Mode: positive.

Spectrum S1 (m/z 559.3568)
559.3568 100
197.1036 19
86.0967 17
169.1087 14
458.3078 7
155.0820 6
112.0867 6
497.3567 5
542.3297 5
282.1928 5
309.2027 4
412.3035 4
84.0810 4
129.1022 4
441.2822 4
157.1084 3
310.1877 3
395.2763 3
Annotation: Likely formula C24H46N8O7 ([M+H]+, ion C24H47N8O7+). Likely class: Polypeptides. tR 3.3 min.
Fragment ions: 559.3568 precursor; 542.3297 C24H44N7O7+; 497.3567 C23H45N8O4+; 458.3078 C20H40N7O5+; 441.2822 C20H37N6O5+; 412.3035 C19H38N7O3+; 310.1877 C14H24N5O3+; 282.1928 C13H24N5O2+; 197.1036 C8H13N4O2+; 169.1087 C7H13N4O+; 157.1084 C6H13N4O+; 155.0820 C7H11N2O2+; 129.1022 C6H13N2O+; 112.0867 C5H10N3+; 86.0967 C5H12N+; 84.0810 C5H10N+

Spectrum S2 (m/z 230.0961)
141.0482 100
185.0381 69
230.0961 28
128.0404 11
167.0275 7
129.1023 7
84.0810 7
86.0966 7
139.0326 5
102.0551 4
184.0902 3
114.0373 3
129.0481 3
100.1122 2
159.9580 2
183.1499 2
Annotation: Ion formula C9H16N3O2S+; adduct and structure open. Likely class: Carboxylic acids and derivatives. tR 3.3 min.
Fragment ions: 230.0961 precursor; 185.0381 C7H9N2O2S+; 167.0275 C7H7N2OS+; 141.0482 C6H9N2S+; 139.0326 C6H7N2S+; 129.1023 C6H13N2O+; 86.0966 C5H12N+; 84.0810 C5H10N+

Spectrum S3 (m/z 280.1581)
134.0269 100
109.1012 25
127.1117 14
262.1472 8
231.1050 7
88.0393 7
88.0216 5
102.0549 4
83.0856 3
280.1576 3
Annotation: Ion formula C12H26NO4S+; adduct and structure open. tR 3.3 min.
Fragment ions: 280.1576 precursor; 262.1472 C12H24NO3S+; 231.1050 C11H19O3S+; 134.0269 C4H8NO2S+; 127.1117 C8H15O+; 109.1012 C8H13+; 88.0393 C3H6NO2+; 88.0216 C3H6NS+

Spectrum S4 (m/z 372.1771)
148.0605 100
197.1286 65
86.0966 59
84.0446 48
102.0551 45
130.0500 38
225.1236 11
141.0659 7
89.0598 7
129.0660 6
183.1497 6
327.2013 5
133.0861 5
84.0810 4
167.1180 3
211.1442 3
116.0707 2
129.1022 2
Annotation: Likely formula C16H25N3O7 ([M+H]+, ion C16H26N3O7+). tR 3.3 min.
Fragment ions: 225.1236 C11H17N2O3+; 197.1286 C10H17N2O2+; 183.1497 C10H19N2O+; 148.0605 C5H10NO4+; 141.0659 C6H9N2O2+; 133.0861 C6H13O3+; 130.0500 C5H8NO3+; 129.0660 C5H9N2O2+; 102.0551 C4H8NO2+; 89.0598 C4H9O2+; 86.0966 C5H12N+; 84.0810 C5H10N+; 84.0446 C4H6NO+
Chance of each structure: CC(C)CC(NC(=O)C1CCC(=O)N1)C(=O)NC(CCC(=O)O)C(=O)O as [M+H]+ (in silico) 0.15; Glu-Leu-Glu, CC(C)CC(NC(=O)C(N)CCC(=O)O)C(=O)NC(CCC(=O)O)C(=O)O as [M+H-H2O]+ 0.10; something else 0.75

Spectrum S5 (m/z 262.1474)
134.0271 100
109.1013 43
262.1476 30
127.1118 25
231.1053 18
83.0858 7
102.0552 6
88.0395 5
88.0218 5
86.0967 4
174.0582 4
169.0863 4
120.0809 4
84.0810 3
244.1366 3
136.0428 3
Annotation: Ion formula C12H24NO3S+; adduct and structure open. tR 3.4 min.
Fragment ions: 262.1476 precursor; 231.1053 C11H19O3S+; 134.0271 C4H8NO2S+; 127.1118 C8H15O+; 109.1013 C8H13+; 102.0552 C4H8NO2+; 88.0395 C3H6NO2+; 88.0218 C3H6NS+; 86.0967 C5H12N+; 83.0858 C6H11+

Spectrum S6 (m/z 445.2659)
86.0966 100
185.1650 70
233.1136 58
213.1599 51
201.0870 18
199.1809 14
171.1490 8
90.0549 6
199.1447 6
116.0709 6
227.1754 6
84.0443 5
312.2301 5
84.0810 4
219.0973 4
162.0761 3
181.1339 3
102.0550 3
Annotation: Likely formula C20H36N4O7 ([M+H]+, ion C20H37N4O7+). tR 3.4 min.
Fragment ions: 233.1136 C9H17N2O5+; 227.1754 C12H23N2O2+; 213.1599 C11H21N2O2+; 201.0870 C8H13N2O4+; 199.1809 C11H23N2O+; 199.1447 C10H19N2O2+; 185.1650 C10H21N2O+; 171.1490 C9H19N2O+; 116.0709 C5H10NO2+; 90.0549 C3H8NO2+; 86.0966 C5H12N+; 84.0810 C5H10N+; 84.0443 C4H6NO+
Chance of each structure for C20H36N4O7 [M+H]+: CC(C)CC(N)C(=O)NC(C(=O)NC(C(=O)NC(CC(=O)O)C(=O)O)C(C)C)C(C)C (in silico) 0.07; CCC(C)C(N)C(=O)NC(C(=O)NC(C(=O)NC(CC(=O)O)C(=O)O)C(C)C)C(C)C (in silico) 0.03; something else 0.90

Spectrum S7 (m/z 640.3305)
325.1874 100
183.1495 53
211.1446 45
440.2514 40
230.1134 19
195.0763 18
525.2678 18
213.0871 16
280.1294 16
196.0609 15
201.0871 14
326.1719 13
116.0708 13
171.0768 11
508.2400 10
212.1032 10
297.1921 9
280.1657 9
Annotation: Likely formula C28H45N7O10 ([M+H]+, ion C28H46N7O10+). tR 3.4 min.
Fragment ions: 525.2678 C23H37N6O8+; 508.2400 C23H34N5O8+; 440.2514 C20H34N5O6+; 325.1874 C15H25N4O4+; 297.1921 C14H25N4O3+; 280.1657 C14H22N3O3+; 280.1294 C13H18N3O4+; 230.1134 C9H16N3O4+; 213.0871 C9H13N2O4+; 212.1032 C9H14N3O3+; 211.1446 C11H19N2O2+; 201.0871 C8H13N2O4+; 196.0609 C9H10NO4+; 195.0763 C9H11N2O3+; 183.1495 C10H19N2O+; 171.0768 C7H11N2O3+; 116.0708 C5H10NO2+

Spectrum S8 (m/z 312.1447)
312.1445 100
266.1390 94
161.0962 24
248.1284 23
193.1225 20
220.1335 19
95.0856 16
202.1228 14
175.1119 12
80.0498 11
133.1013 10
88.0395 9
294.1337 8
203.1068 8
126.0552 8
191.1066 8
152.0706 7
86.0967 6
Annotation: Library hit: 3-Pyrrolidineacetic acid, 2-carboxy-4-[(1Z,3E,5R)-5-carboxy-1-methyl-1,3-hexadien-1-yl]-, (2S,3S,4S)-; C15H21NO6; [M+H]+; O=C(O)C(C)C=CC=C(C)C1CNC(C(=O)O)C1CC(=O)O. tR 3.4 min.
Fragment ions: 312.1445 precursor; 294.1337 C15H20NO5+; 266.1390 C14H20NO4+; 248.1284 C14H18NO3+; 220.1335 C13H18NO2+; 203.1068 C13H15O2+; 202.1228 C13H16NO+; 193.1225 C12H17O2+; 191.1066 C12H15O2+; 175.1119 C12H15O+; 161.0962 C11H13O+; 152.0706 C8H10NO2+; 133.1013 C10H13+; 126.0552 C6H8NO2+; 95.0856 C7H11+; 88.0395 C3H6NO2+; 80.0498 C5H6N+

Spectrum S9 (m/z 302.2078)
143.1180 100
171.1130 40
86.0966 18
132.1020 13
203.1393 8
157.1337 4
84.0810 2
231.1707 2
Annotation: Likely formula C14H27N3O4 ([M+H]+, ion C14H28N3O4+). tR 3.4 min.
Fragment ions: 203.1393 C9H19N2O3+; 171.1130 C8H15N2O2+; 157.1337 C8H17N2O+; 143.1180 C7H15N2O+; 132.1020 C6H14NO2+; 86.0966 C5H12N+
Chance of each structure for C14H27N3O4 [M+H]+: Ala-Val-Leu, CC(C)CC(NC(=O)C(NC(=O)C(C)N)C(C)C)C(=O)O 0.09; Ala-Val-Ile, CCC(C)C(NC(=O)C(NC(=O)C(C)N)C(C)C)C(=O)O 0.06; something else 0.85

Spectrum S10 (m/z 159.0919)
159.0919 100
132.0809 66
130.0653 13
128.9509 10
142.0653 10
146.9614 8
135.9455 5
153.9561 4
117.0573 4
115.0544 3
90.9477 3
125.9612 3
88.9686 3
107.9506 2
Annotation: Ion formula C10H11N2+; adduct and structure open. tR 3.4 min.
Fragment ions: 159.0919 precursor; 142.0653 C10H8N+; 132.0809 C9H10N+; 130.0653 C9H8N+; 115.0544 C9H7+

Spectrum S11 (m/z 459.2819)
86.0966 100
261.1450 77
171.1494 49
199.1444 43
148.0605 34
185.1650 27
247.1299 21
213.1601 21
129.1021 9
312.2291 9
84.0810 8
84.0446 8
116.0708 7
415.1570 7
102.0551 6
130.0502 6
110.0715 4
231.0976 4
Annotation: Likely formula C21H38N4O7 ([M+H]+, ion C21H39N4O7+). tR 3.4 min.
Fragment ions: 312.2291 C16H30N3O3+; 261.1450 C11H21N2O5+; 247.1299 C10H19N2O5+; 213.1601 C11H21N2O2+; 199.1444 C10H19N2O2+; 185.1650 C10H21N2O+; 171.1494 C9H19N2O+; 148.0605 C5H10NO4+; 130.0502 C5H8NO3+; 129.1021 C6H13N2O+; 116.0708 C5H10NO2+; 102.0551 C4H8NO2+; 86.0966 C5H12N+; 84.0810 C5H10N+; 84.0446 C4H6NO+
Chance of each structure for C21H38N4O7 [M+H]+: CCC(C)C(NC(=O)C(NC(=O)C(N)C(C)C)C(C)C)C(=O)NC(CCC(=O)O)C(=O)O 0.14; CC(C)CC(NC(=O)C(NC(=O)C(N)C(C)C)C(C)C)C(=O)NC(CCC(=O)O)C(=O)O (in silico) 0.04; something else 0.82

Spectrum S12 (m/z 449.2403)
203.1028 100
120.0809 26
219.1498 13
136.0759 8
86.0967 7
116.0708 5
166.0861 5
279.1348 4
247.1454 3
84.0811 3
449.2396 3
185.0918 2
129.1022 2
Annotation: Likely formula C22H32N4O6 ([M+H]+, ion C22H33N4O6+). tR 3.4 min.
Fragment ions: 449.2396 precursor; 219.1498 C13H19N2O+; 203.1028 C8H15N2O4+; 166.0861 C9H12NO2+; 136.0759 C8H10NO+; 120.0809 C8H10N+; 116.0708 C5H10NO2+; 86.0967 C5H12N+
Chance of each structure for C22H32N4O6 [M+H]+: CC(C)C(N)C(=O)NC(Cc1ccccc1)C(=O)N1CCCC1C(=O)NC(CO)C(=O)O (in silico) 0.16; CC(C)C(NC(=O)C(N)Cc1ccccc1)C(=O)N1CCCC1C(=O)NC(CO)C(=O)O (in silico) 0.03; something else 0.81

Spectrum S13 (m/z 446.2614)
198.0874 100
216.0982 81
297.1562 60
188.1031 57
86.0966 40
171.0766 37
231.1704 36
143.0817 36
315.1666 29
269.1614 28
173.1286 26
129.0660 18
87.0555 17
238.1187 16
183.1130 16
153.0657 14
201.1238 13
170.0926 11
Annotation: Likely formula C19H35N5O7 ([M+H]+, ion C19H36N5O7+). tR 3.5 min.
Fragment ions: 315.1666 C13H23N4O5+; 297.1562 C13H21N4O4+; 269.1614 C12H21N4O3+; 238.1187 C11H16N3O3+; 231.1704 C11H23N2O3+; 216.0982 C8H14N3O4+; 201.1238 C9H17N2O3+; 198.0874 C8H12N3O3+; 188.1031 C7H14N3O3+; 183.1130 C9H15N2O2+; 173.1286 C8H17N2O2+; 171.0766 C7H11N2O3+; 170.0926 C7H12N3O2+; 153.0657 C7H9N2O2+; 143.0817 C6H11N2O2+; 129.0660 C5H9N2O2+; 87.0555 C3H7N2O+; 86.0966 C5H12N+
Chance of each structure for C19H35N5O7 [M+H]+: CC(C)CC(NC(=O)C(NC(=O)C(NC(=O)C(N)CC(N)=O)C(C)O)C(C)C)C(=O)O (in silico) 0.09; CCC(C)C(NC(=O)C(NC(=O)C(NC(=O)C(N)CC(N)=O)C(C)O)C(C)C)C(=O)O (in silico) 0.05; something else 0.86

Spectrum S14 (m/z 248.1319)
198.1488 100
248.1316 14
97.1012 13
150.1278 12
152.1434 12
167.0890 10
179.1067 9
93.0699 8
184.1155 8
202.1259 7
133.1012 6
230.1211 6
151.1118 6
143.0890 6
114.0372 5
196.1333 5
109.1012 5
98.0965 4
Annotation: Best ion formula, uncertain: C11H22NO3S+. tR 3.5 min.
Fragment ions: 248.1316 precursor; 230.1211 C11H20NO2S+; 202.1259 C10H20NOS+; 198.1488 C11H20NO2+; 196.1333 C11H18NO2+; 184.1155 C10H18NS+; 179.1067 C11H15O2+; 167.0890 C10H15S+; 152.1434 C10H18N+; 151.1118 C10H15O+; 150.1278 C10H16N+; 143.0890 C8H15S+; 133.1012 C10H13+; 114.0372 C5H8NS+; 109.1012 C8H13+; 97.1012 C7H13+; 93.0699 C7H9+

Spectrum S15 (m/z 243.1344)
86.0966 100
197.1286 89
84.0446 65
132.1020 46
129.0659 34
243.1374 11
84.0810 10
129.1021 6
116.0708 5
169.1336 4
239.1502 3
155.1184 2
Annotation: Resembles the [M+H]+ spectrum of Pyroglutamylvaline (CC(C)C(NC(=O)C1CCC(=O)N1)C(=O)O, m/z 229.1183); the precursor differs by +CH2. Formula C11H18N2O4, [M+H]+. Most simply one more CH2 (methylated form or homolog), position undetermined. The scaffold is a hypothesis. tR 3.5 min.
Fragment ions: 197.1286 C10H17N2O2+; 169.1336 C9H17N2O+; 155.1184 C8H15N2O+; 132.1020 C6H14NO2+; 129.0659 C5H9N2O2+; 116.0708 C5H10NO2+; 86.0966 C5H12N+; 84.0810 C5H10N+; 84.0446 C4H6NO+

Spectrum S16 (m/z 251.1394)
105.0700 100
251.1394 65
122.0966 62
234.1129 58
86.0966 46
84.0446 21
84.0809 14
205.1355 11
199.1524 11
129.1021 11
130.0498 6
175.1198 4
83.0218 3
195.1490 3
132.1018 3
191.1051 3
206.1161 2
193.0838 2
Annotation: Likely formula C13H18N2O3 ([M+H]+, ion C13H19N2O3+). tR 3.6 min.
Fragment ions: 251.1394 precursor; 234.1129 C13H16NO3+; 130.0498 C5H8NO3+; 129.1021 C6H13N2O+; 122.0966 C8H12N+; 105.0700 C8H9+; 86.0966 C5H12N+; 84.0809 C5H10N+; 84.0446 C4H6NO+
Chance of each structure for C13H18N2O3 [M+H]+: 2-amino-5-oxo-5-(2-phenylethylamino)pentanoic acid, NC(CCC(=O)NCCc1ccccc1)C(=O)O (in silico) 0.23; something else 0.77

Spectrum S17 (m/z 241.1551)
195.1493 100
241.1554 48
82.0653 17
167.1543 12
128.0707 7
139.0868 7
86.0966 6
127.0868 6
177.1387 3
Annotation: Likely formula C12H20N2O3 ([M+H]+, ion C12H21N2O3+). Likely class: Carboxylic acids and derivatives. tR 3.6 min.
Fragment ions: 241.1554 precursor; 195.1493 C11H19N2O+; 167.1543 C10H19N2+; 139.0868 C7H11N2O+; 128.0707 C6H10NO2+; 127.0868 C6H11N2O+; 86.0966 C5H12N+; 82.0653 C5H8N+
Chance of each structure for C12H20N2O3 [M+H]+: CCC(C)C(NC(=O)C1=NCCCC1)C(=O)O (in silico) 0.13; CC(C)CC(NC(=O)C1=NCCCC1)C(=O)O (in silico) 0.05; CCC(C)C(NC(=O)C(C)=C1CNC1)C(=O)O 0.03; something else 0.79

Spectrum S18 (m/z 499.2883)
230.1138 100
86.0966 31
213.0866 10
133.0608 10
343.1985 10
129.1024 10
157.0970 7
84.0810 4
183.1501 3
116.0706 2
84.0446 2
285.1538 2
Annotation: Likely formula C22H38N6O7 ([M+H]+, ion C22H39N6O7+). tR 3.6 min.
Fragment ions: 343.1985 C15H27N4O5+; 230.1138 C9H16N3O4+; 213.0866 C9H13N2O4+; 157.0970 C7H13N2O2+; 133.0608 C4H9N2O3+; 129.1024 C6H13N2O+; 86.0966 C5H12N+; 84.0810 C5H10N+

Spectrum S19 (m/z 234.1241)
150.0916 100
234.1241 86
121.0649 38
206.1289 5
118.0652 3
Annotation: Likely formula C12H15N3O2 ([M+H]+, ion C12H16N3O2+). tR 3.6 min.
Fragment ions: 234.1241 precursor; 206.1289 C11H16N3O+; 150.0916 C9H12NO+; 121.0649 C8H9O+

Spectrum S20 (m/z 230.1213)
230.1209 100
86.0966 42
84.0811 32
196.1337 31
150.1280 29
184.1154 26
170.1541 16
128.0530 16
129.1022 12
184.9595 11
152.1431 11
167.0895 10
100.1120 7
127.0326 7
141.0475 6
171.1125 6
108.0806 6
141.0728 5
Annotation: Ion formula C11H20NO2S+; adduct and structure open. tR 3.6 min.
Fragment ions: 230.1209 precursor; 196.1337 C11H18NO2+; 184.1154 C10H18NS+; 170.1541 C10H20NO+; 167.0895 C10H15S+; 152.1431 C10H18N+; 150.1280 C10H16N+; 141.0728 C8H13S+; 128.0530 C6H10NS+; 108.0806 C7H10N+; 100.1120 C6H14N+; 86.0966 C5H12N+; 84.0811 C5H10N+

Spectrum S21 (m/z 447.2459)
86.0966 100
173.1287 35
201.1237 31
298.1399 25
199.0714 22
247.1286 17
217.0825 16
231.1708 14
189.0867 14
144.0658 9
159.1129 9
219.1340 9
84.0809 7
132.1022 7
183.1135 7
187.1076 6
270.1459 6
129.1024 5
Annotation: Likely formula C19H34N4O8 ([M+H]+, ion C19H35N4O8+). tR 3.6 min.
Fragment ions: 298.1399 C13H20N3O5+; 270.1459 C12H20N3O4+; 247.1286 C10H19N2O5+; 231.1708 C11H23N2O3+; 219.1340 C9H19N2O4+; 217.0825 C8H13N2O5+; 201.1237 C9H17N2O3+; 199.0714 C8H11N2O4+; 189.0867 C7H13N2O4+; 187.1076 C8H15N2O3+; 183.1135 C9H15N2O2+; 173.1287 C8H17N2O2+; 159.1129 C7H15N2O2+; 144.0658 C6H10NO3+; 132.1022 C6H14NO2+; 129.1024 C6H13N2O+; 86.0966 C5H12N+; 84.0809 C5H10N+

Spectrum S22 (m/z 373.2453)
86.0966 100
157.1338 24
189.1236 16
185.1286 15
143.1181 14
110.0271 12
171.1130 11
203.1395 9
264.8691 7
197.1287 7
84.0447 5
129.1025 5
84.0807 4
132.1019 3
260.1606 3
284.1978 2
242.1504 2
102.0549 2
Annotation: Likely formula C17H32N4O5 ([M+H]+, ion C17H33N4O5+). Likely class: Polypeptides. tR 3.6 min.
Fragment ions: 203.1395 C9H19N2O3+; 197.1287 C10H17N2O2+; 189.1236 C8H17N2O3+; 185.1286 C9H17N2O2+; 171.1130 C8H15N2O2+; 157.1338 C8H17N2O+; 143.1181 C7H15N2O+; 129.1025 C6H13N2O+; 86.0966 C5H12N+; 84.0807 C5H10N+; 84.0447 C4H6NO+

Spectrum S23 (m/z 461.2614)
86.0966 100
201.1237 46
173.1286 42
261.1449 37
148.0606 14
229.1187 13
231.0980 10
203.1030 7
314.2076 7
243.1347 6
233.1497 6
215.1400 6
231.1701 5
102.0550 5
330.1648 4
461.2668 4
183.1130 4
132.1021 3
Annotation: Likely formula C20H36N4O8 ([M+H]+, ion C20H37N4O8+). tR 3.7 min.
Fragment ions: 314.2076 C15H28N3O4+; 261.1449 C11H21N2O5+; 243.1347 C11H19N2O4+; 233.1497 C10H21N2O4+; 231.1701 C11H23N2O3+; 231.0980 C9H15N2O5+; 229.1187 C10H17N2O4+; 215.1400 C10H19N2O3+; 203.1030 C8H15N2O4+; 201.1237 C9H17N2O3+; 173.1286 C8H17N2O2+; 148.0606 C5H10NO4+; 102.0550 C4H8NO2+; 86.0966 C5H12N+

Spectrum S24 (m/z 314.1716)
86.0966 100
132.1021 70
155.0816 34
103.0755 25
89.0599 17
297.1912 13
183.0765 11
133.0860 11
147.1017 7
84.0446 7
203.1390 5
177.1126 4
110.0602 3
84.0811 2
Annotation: Likely formula C14H23N3O5 ([M+H]+, ion C14H24N3O5+). tR 3.7 min.
Fragment ions: 203.1390 C9H19N2O3+; 183.0765 C8H11N2O3+; 155.0816 C7H11N2O2+; 147.1017 C7H15O3+; 133.0860 C6H13O3+; 132.1021 C6H14NO2+; 103.0755 C5H11O2+; 89.0599 C4H9O2+; 86.0966 C5H12N+; 84.0446 C4H6NO+
Chance of each structure for C14H23N3O5 [M+H]+: CCC(C)C(NC(=O)C(C)NC(=O)C1CCC(=O)N1)C(=O)O (in silico) 0.08; CC(C)CC(NC(=O)C(C)NC(=O)C1CCC(=O)N1)C(=O)O (in silico) 0.03; something else 0.89

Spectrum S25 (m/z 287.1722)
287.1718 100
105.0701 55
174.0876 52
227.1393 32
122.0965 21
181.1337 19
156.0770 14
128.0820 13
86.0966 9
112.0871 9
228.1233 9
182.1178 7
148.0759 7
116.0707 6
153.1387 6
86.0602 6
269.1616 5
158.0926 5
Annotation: Likely formula C12H22N4O4 ([M+H]+, ion C12H23N4O4+). Likely class: Carboxylic acids and derivatives. tR 3.7 min.
Fragment ions: 287.1718 precursor; 269.1616 C12H21N4O3+; 228.1233 C11H18NO4+; 227.1393 C11H19N2O3+; 182.1178 C10H16NO2+; 181.1337 C10H17N2O+; 174.0876 C6H12N3O3+; 158.0926 C6H12N3O2+; 156.0770 C6H10N3O2+; 153.1387 C9H17N2+; 148.0759 C9H10NO+; 128.0820 C5H10N3O+; 122.0965 C8H12N+; 116.0707 C5H10NO2+; 112.0871 C5H10N3+; 105.0701 C8H9+; 86.0966 C5H12N+; 86.0602 C4H8NO+

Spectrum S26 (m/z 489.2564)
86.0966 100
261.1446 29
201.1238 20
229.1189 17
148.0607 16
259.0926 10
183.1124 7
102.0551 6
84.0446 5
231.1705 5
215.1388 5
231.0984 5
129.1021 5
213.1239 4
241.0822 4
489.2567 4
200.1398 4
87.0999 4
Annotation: Likely formula C21H36N4O9 ([M+H]+, ion C21H37N4O9+). Likely class: Polypeptides. tR 3.7 min.
Fragment ions: 489.2567 precursor; 261.1446 C11H21N2O5+; 259.0926 C10H15N2O6+; 241.0822 C10H13N2O5+; 231.1705 C11H23N2O3+; 231.0984 C9H15N2O5+; 229.1189 C10H17N2O4+; 215.1388 C10H19N2O3+; 213.1239 C10H17N2O3+; 201.1238 C9H17N2O3+; 183.1124 C9H15N2O2+; 148.0607 C5H10NO4+; 129.1021 C6H13N2O+; 102.0551 C4H8NO2+; 86.0966 C5H12N+; 84.0446 C4H6NO+

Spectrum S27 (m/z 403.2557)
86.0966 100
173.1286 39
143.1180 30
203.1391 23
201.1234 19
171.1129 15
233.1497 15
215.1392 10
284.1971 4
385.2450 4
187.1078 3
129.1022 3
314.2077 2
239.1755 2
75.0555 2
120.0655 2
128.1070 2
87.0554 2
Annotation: Likely formula C18H34N4O6 ([M+H]+, ion C18H35N4O6+). tR 3.7 min.
Fragment ions: 284.1971 C14H26N3O3+; 233.1497 C10H21N2O4+; 215.1392 C10H19N2O3+; 203.1391 C9H19N2O3+; 201.1234 C9H17N2O3+; 173.1286 C8H17N2O2+; 171.1129 C8H15N2O2+; 143.1180 C7H15N2O+; 86.0966 C5H12N+

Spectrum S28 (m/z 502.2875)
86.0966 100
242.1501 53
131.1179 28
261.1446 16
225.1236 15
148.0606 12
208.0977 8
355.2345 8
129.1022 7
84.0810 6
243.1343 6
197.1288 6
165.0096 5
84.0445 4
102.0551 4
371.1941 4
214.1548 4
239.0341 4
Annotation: Likely formula C22H39N5O8 ([M+H]+, ion C22H40N5O8+). tR 3.8 min.
Fragment ions: 355.2345 C17H31N4O4+; 261.1446 C11H21N2O5+; 243.1343 C11H19N2O4+; 242.1501 C11H20N3O3+; 225.1236 C11H17N2O3+; 208.0977 C11H14NO3+; 197.1288 C10H17N2O2+; 148.0606 C5H10NO4+; 131.1179 C6H15N2O+; 129.1022 C6H13N2O+; 102.0551 C4H8NO2+; 86.0966 C5H12N+; 84.0810 C5H10N+; 84.0445 C4H6NO+

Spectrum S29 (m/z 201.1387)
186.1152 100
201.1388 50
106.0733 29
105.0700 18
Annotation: Ion formula C13H17N2+; adduct and structure open. tR 3.8 min.
Fragment ions: 201.1388 precursor; 186.1152 C12H14N2+•; 105.0700 C8H9+
Chance of each structure for C13H18N2O [M+H-H2O]+: 5-MeO-DMT, COc1ccc2[nH]cc(CCN(C)C)c2c1 0.30; something else 0.70

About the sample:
Organism listed for the study: Coral
Instrument: Q Exactive
Study: Coral Organelles
Tags: Coral, non-targted metabolomics
